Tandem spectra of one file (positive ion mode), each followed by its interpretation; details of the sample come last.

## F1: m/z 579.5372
mz[579.537]=999 = C37H71O4+ precursor; mz[267.270]=110 = C18H35O+; mz[249.259]=33 = C18H33+; mz[240.241]=13; mz[239.238]=182 = C16H31O+
mz[221.227]=33 = C16H29+; mz[165.165]=28 = C12H21+; mz[151.149]=45 = C11H19+; mz[137.133]=114 = C10H17+; mz[125.133]=38 = C9H17+
mz[123.117]=233 = C9H15+; mz[111.117]=116 = C8H15+; mz[110.105]=14; mz[109.102]=406 = C8H13+; mz[99.117]=19
mz[97.102]=277 = C7H13+; mz[96.089]=16; mz[95.086]=603 = C7H11+
ID: The ion is C37H71O4+. Likely class: Glycerolipids. (p = 1.00). Retention 1460 s.

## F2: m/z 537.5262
mz[537.526]=999 = C35H69O3+ precursor; mz[297.280]=186 = C19H37O2+; mz[282.281]=37; mz[257.249]=93 = C16H33O2+; mz[239.238]=334 = C16H31O+
mz[221.227]=44 = C16H29+; mz[169.196]=41 = C12H25+; mz[155.180]=35 = C11H23+; mz[141.164]=39 = C10H21+; mz[137.133]=69 = C10H17+
mz[127.149]=65 = C9H19+; mz[123.117]=120 = C9H15+; mz[113.133]=108 = C8H17+; mz[111.117]=67 = C8H15+; mz[109.102]=202 = C8H13+
mz[99.117]=226 = C7H15+; mz[97.102]=188 = C7H13+; mz[95.086]=268 = C7H11+
ID: Level 4: C35H68O3 | [M+H]+. Retention 1461 s.

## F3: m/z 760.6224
mz[619.604]=381 = C41H79O3+; mz[397.360]=124; mz[396.357]=163; mz[395.353]=81 = C25H47O3+; mz[369.329]=101
mz[368.325]=128; mz[367.322]=94 = C23H43O3+; mz[341.296]=56; mz[340.294]=99; mz[339.290]=71 = C21H39O3+
mz[336.327]=46 = C22H42NO+; mz[293.286]=24; mz[184.074]=999 = C5H15NO4P+; mz[124.938]=22; mz[111.117]=27
mz[99.117]=36; mz[97.101]=50 = C7H13+; mz[95.086]=33
ID: The ion is C43H87NO7P+. Likely class: Glycerophospholipids. (p = 0.98). Retention 1452 s.

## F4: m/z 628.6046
mz[628.606]=18 = C42H78NO2+ precursor; mz[610.596]=17; mz[280.265]=205 = C18H34NO+; mz[264.270]=29; mz[262.303]=11
mz[262.254]=999 = C18H32N+; mz[262.213]=11; mz[250.254]=122 = C17H32N+
ID: The ion is C42H78NO2+. (p = 1.00). Retention 1426 s.

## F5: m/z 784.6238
mz[741.569]=73; mz[740.566]=144; mz[642.589]=32; mz[621.611]=60; mz[620.608]=105
mz[421.369]=56 = C27H49O3+; mz[395.353]=332 = C25H47O3+; mz[393.338]=999 = C25H45O3+; mz[392.294]=143 = C20H43NO4P+; mz[390.278]=48 = C20H41NO4P+
mz[339.290]=85 = C21H39O3+; mz[294.316]=96 = C20H40N+; mz[164.009]=141; mz[121.102]=27; mz[120.966]=69
mz[109.102]=40 = C8H13+; mz[97.102]=40; mz[95.086]=63 = C7H11+
ID: C45H87NO7P+; most likely C45H86NO7P as [M+H]+. No structure assigned. Likely class: Glycerophospholipids. (p = 0.99). Retention 1453 s.

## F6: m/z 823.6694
mz[823.667]=56 = C46H93N2NaO6P+ precursor; mz[765.594]=26; mz[764.595]=513 = C43H84NNaO6P+ (loss of C3H9N); mz[763.564]=19; mz[641.606]=42
mz[640.603]=999; mz[618.618]=29; mz[600.611]=24; mz[146.982]=232 = C2H5NaO4P+
ID: C46H93N2NaO6P+; most likely C46H93N2O6P as [M+Na]+. No structure assigned. Likely class: Sphingolipids. (p = 0.92). Retention 1437 s.

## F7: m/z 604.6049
mz[604.597]=11; mz[587.482]=14; mz[586.566]=874; mz[574.632]=127; mz[573.745]=15
mz[340.394]=62 = C23H50N+; mz[339.214]=13; mz[282.266]=99; mz[265.264]=27; mz[264.271]=999
mz[252.274]=33; mz[247.246]=14; mz[236.230]=31
ID: ceramide; Cer 18:1;O2/22:0; C40H79NO3; [M+H-H2O]+. Retention 1423 s.

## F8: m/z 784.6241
mz[446.342]=143 = C24H49NO4P+; mz[421.369]=165 = C27H49O3+; mz[395.353]=847 = C25H47O3+; mz[393.338]=50 = C25H45O3+; mz[390.278]=120 = C20H41NO4P+
mz[367.322]=129 = C23H43O3+; mz[348.363]=77 = C24H46N+; mz[339.291]=999 = C21H39O3+; mz[321.317]=44 = C22H41O+; mz[311.259]=173 = C19H35O3+
mz[292.301]=62 = C20H38N+; mz[184.074]=62 = C5H15NO4P+; mz[135.117]=44 = C10H15+; mz[121.102]=42 = C9H13+; mz[111.117]=35
mz[109.102]=50 = C8H13+; mz[97.101]=59 = C7H13+; mz[95.086]=70 = C7H11+
ID: [M+H]+ of PE O-40:3, C45H86NO7P. (p = 0.99). Retention 1445 s.

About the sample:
Sample origin: Homo sapiens
MS platform: LTQ Orbitrap Velos
Preparation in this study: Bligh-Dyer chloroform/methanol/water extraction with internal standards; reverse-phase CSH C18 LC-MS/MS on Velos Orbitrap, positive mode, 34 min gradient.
Treatment: viral protein NSP11 plasmid
Material: cells
Strain: HEK293T
Time: 48 h
Title: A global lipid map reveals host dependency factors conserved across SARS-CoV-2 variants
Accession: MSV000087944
